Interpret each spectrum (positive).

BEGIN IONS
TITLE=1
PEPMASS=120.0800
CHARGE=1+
50.002 36 C3N+ loss of C5H10
51.009 100
52.013 10
55.919 3
62.000 11
63.005 5
65.021 7
73.996 6
74.998 5
90.025 4
91.030 3
END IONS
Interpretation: Composition C8H10N+; not identified further. Confidence 0.99. tR 75 s.

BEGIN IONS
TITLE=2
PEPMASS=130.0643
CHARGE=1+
50.014 46
51.023 100 C4H3+ loss of C5H5N
52.028 4
61.006 15
62.016 8
63.023 12 C5H3+ loss of C4H5N
73.005 4
74.014 36
75.017 7
76.021 4
77.037 18
END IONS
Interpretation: [M+H]+ of Quinoline (C9H7N); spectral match. c1ccc2ncccc2c1. tR 77 s.

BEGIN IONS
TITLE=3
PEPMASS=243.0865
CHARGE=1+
51.023 34 C4H3+
56.942 6
65.038 18 C5H5+
67.049 5
70.063 13
70.998 5
75.020 7
77.037 100 C6H5+
78.042 10
80.054 7
89.037 17 C7H5+
91.052 21
92.049 6 C6H6N+
100.019 7
101.037 8 C8H5+
102.041 6
103.053 22 C8H7+
114.028 6
115.053 16
129.043 7 C8H5N2+
153.062 5
156.056 5 C9H6N3+ loss of C3H5NO2
END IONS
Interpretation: [M+H]+ of C12H10N4O2. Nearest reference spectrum lumichrome, Cc1cc2nc3nc(O)nc(O)c3nc2cc1C; the fit is partial, so an isomer is as likely. Compound class: Organoheterocyclic compounds > Pteridines and derivatives. tR 81 s.

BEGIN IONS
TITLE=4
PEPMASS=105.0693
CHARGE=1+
50.014 100
51.022 92 C4H3+ loss of C4H6
51.941 7
52.024 15
61.005 11
62.014 25
63.020 4
73.004 5
74.012 5
END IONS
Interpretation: Composition C8H9+; not identified further. Confidence 1.00. tR 87 s.

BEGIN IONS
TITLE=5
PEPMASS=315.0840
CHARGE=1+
51.021 22 C4H3+
52.029 23
55.016 31
65.038 51 C5H5+
77.036 49
78.045 24
88.030 22
91.053 80 C7H7+
107.047 24 C7H7O+
108.018 37
115.053 100 C9H7+
116.054 23
118.041 43
127.053 21 C10H7+
128.062 22
139.051 26
141.069 81 C11H9+
142.070 19
151.051 36
152.060 40
168.055 20
169.063 22 C12H9O+
END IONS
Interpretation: Ion C17H15O6+, likely [M+H]+ of C17H14O6; structure open. Confidence 0.96. tR 89 s.

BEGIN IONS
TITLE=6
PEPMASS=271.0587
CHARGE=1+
51.023 6 C4H3+
55.053 8
63.023 8 C5H3+
65.038 100 C5H5+
66.042 11
67.015 7
68.996 21 C3HO2+
75.021 8
77.038 19 C6H5+
83.013 4
89.040 13 C7H5+
91.053 27 C7H7+
92.056 4
93.031 4
101.040 4
102.043 4
115.052 30
127.056 4
131.046 6
139.051 6
153.013 5
169.058 7
END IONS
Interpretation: Composition C15H11O5+; not identified further. Confidence 1.00. tR 98 s.

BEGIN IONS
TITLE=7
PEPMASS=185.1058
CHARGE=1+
51.022 44 C4H3+
52.017 16 C3H2N+
53.038 52 C4H5+
54.036 9
63.022 10 C5H3+
65.037 47 C5H5+
66.032 11 C4H4N+
66.045 47
67.048 21
74.016 19
80.049 100 C5H6N+
89.034 13
92.048 17 C6H6N+ loss of C6H7N
93.047 12
93.057 14
113.037 8 C9H5+ loss of C3H8N2
115.053 10 C9H7+ loss of C3H6N2
128.056 10
137.035 8
139.051 30
140.050 17 C10H6N+ loss of C2H7N
165.055 8
END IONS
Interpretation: Ion C12H13N2+, likely [M+H]+ of C12H12N2; structure open. Confidence 0.96. tR 107 s.

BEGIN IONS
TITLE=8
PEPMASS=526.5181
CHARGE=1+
55.054 10 C4H7+
57.069 100 C4H9+
58.063 3
58.071 2
67.052 4
69.071 5 C5H9+
70.065 33
71.086 19 C5H11+
74.057 3
85.101 5 C6H13+
88.075 24
95.083 4
111.988 2
128.108 2
191.936 2
197.067 2
END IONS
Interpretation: Composition C33H68NO3+; not identified further. Confidence 0.96. tR 168 s.

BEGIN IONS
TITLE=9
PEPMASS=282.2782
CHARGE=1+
55.017 25 C3H3O+
55.054 100 C4H7+
57.069 25 C4H9+
59.038 17
66.046 9
67.053 19 C5H7+
78.041 11
79.052 5
81.069 6 C6H9+
83.048 12 C5H7O+
91.052 8
93.067 13
END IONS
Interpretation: Composition C18H36NO+; not identified further. Possibly formed in the source. Confidence 1.00. tR 177 s.

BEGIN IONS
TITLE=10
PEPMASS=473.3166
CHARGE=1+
55.053 2
57.069 100 C4H9+
58.071 2
77.039 28 C6H5+
91.054 6 C7H7+
95.046 12
105.068 3
132.094 3
147.114 10
153.066 4
155.024 33
173.034 12 C7H10O3P+
249.065 17 C13H14O3P+
250.070 7
END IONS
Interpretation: Composition C29H46O3P+; not identified further. Confidence 0.98. tR 185 s.

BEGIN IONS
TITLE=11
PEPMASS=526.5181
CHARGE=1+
55.054 13 C4H7+
57.070 100 C4H9+
58.064 6
58.074 11
67.054 8 C5H7+
68.050 6
69.070 7 C5H9+
70.064 41
71.085 25 C5H11+
73.028 8 C3H5O2+
81.071 3
82.071 2
85.101 8 C6H13+
88.075 24
95.084 3
97.065 4 C6H9O+
102.091 4
283.267 3
427.273 2
END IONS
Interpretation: Composition C33H68NO3+; not identified further. Confidence 0.96. tR 205 s.

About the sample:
Sample origin: Antarctic bacteria
MS platform: Agilent QTOF
Preparation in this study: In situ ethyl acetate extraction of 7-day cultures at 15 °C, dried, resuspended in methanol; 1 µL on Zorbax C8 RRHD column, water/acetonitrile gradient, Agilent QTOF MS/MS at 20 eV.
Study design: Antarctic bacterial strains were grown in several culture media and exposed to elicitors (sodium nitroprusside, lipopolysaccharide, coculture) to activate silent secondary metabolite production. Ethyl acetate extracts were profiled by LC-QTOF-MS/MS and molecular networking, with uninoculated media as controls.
This injection: medium: ISP2
Title: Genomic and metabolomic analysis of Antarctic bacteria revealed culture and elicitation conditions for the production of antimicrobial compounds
Tags: Metabolome, Antarctic, Bacteria
Accession: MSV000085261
